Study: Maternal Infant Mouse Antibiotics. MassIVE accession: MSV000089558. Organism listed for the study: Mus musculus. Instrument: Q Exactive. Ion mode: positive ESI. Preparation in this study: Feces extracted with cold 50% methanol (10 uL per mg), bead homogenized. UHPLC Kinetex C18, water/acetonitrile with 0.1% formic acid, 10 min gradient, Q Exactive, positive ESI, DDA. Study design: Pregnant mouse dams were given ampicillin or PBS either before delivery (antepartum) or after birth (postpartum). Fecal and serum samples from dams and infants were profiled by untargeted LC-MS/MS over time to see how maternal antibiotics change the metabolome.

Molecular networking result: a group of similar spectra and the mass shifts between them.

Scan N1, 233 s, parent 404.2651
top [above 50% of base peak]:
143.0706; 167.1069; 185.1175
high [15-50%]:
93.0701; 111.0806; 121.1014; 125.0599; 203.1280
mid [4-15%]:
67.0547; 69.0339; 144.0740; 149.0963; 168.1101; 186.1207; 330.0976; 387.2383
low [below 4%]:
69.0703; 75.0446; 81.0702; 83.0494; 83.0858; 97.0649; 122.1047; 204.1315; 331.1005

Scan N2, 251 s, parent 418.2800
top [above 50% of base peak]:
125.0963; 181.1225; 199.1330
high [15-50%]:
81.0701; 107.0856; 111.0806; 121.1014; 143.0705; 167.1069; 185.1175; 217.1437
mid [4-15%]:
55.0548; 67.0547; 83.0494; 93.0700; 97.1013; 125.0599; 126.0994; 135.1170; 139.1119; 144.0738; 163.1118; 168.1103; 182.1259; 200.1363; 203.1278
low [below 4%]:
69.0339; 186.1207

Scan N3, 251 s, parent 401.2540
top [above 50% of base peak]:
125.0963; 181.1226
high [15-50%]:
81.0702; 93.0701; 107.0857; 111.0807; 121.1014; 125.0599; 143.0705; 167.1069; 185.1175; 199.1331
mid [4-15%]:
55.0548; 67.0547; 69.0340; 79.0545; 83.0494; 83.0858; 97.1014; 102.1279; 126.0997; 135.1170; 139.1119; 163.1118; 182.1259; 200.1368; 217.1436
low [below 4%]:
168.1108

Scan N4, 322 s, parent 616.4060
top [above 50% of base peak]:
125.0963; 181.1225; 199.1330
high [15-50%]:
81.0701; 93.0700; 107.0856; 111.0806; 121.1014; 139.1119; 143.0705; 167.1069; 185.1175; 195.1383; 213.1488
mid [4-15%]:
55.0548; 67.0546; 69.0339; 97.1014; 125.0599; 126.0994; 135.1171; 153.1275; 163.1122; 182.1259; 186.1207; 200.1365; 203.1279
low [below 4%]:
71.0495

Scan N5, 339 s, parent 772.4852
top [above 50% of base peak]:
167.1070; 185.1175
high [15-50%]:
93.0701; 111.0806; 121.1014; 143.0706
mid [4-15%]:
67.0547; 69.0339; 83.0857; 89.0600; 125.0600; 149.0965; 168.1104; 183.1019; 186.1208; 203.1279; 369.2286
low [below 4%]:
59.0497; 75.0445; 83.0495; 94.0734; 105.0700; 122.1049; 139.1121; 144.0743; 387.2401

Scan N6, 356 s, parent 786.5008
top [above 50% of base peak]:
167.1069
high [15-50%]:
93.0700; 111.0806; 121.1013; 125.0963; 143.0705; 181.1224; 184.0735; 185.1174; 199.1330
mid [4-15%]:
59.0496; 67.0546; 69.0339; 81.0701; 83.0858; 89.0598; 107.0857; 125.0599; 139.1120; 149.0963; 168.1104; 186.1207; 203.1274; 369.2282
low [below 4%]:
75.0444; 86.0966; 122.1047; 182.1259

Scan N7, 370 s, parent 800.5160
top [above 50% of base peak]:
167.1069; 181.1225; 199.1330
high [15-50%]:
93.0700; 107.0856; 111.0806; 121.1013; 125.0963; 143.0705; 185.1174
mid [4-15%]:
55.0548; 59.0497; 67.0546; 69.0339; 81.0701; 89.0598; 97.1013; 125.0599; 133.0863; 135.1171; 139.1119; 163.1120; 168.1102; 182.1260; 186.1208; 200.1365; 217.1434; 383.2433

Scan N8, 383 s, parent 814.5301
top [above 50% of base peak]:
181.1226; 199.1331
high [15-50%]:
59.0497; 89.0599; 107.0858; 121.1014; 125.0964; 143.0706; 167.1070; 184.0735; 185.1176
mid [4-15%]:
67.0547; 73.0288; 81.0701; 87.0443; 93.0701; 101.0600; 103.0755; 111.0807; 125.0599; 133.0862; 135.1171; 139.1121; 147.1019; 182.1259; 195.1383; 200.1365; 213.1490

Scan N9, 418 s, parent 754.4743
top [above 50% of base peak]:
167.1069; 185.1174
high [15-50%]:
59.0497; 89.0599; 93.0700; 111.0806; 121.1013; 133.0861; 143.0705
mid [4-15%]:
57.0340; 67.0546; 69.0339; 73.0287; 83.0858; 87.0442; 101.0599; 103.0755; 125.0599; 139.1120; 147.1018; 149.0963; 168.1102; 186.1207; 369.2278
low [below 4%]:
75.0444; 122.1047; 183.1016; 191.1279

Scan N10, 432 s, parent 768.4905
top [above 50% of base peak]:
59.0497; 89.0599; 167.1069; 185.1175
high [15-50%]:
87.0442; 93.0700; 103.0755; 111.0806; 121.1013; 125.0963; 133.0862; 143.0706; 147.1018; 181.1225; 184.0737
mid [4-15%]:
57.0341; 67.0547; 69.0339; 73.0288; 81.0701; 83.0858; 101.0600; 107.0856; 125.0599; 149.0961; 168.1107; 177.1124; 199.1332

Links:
N9 to N10: +14.0162, +CH2
N10 to N8: +46.0396, +C2H6O
N10 to N6: +18.0103, +H2O
N9 to N5: +18.0109, +H2O
N7 to N8: +14.0141, +CH2
N4 to N7: +184.1100, +C10H16O3
N2 to N4: +198.1260, +C11H18O3
N3 to N4: +215.1520, +C11H21NO3
N1 to N2: +14.0149, +CH2

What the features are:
N10: Best structure, with high confidence: Monactin, CCC1CC2CCC(O2)C(C)C(=O)OC(C)CC2CCC(O2)C(C)C(=O)OC(C)CC2CCC(O2)C(C)C(=O)OC(C)CC2CCC(O2)C(C)C(=O)O1 (C41H66O12, [M+NH4]+). Confidence 0.93.
N9: C40H68NO12+; most likely C40H64O12 as [M+NH4]+. No structure assigned. Confidence 0.96.
N8: Composition C43H76NO13+; not identified further. Confidence 0.97.
N6: Level 2: C41H68O13 | [M+NH4]+ | CCC(O)CC1CCC(C(C)C(=O)OC(C)CC2CCC(C(C)C(=O)OC(C)CC3CCC(C(C)C(=O)OC(C)CC4CCC(C(C)C(=O)O)O4)O3)O2)O1
N5: C40H70NO13+; most likely C40H66O13 as [M+NH4]+. No structure assigned.
N7: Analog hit: Dinactin | CCC1CC2CCC(O2)C(C)C(=O)OC(C)CC2CCC(O2)C(C)C(=O)OC(CC)CC2CCC(O2)C(C)C(=O)OC(C)CC2CCC(O2)C(C)C(=O)O1 | [M+NH4]+ | delta +18.0106 | +H2O. (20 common, 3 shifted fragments) That gives C42H74NO13+. The scaffold is a hypothesis.
N4: C32H58NO10+; most likely C32H54O10 as [M+NH4]+. No structure assigned.
N2: C21H40NO7+; most likely C21H36O7 as [M+NH4]+. No structure assigned. Confidence 1.00.
N3: C21H37O7+; most likely C21H36O7 as [M+H]+. No structure assigned.
N1: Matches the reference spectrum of 2-[5-[2-[2-[5-(2-hydroxypropyl)oxolan-2-yl]propanoyloxy]propyl]oxolan-2-yl]propanoic acid. Formula C20H34O7, ion [M+NH4]+, structure CC(O)CC1CCC(C(C)C(=O)OC(C)CC2CCC(C(C)C(=O)O)O2)O1. Regioisomers cannot be ruled out by MS2.
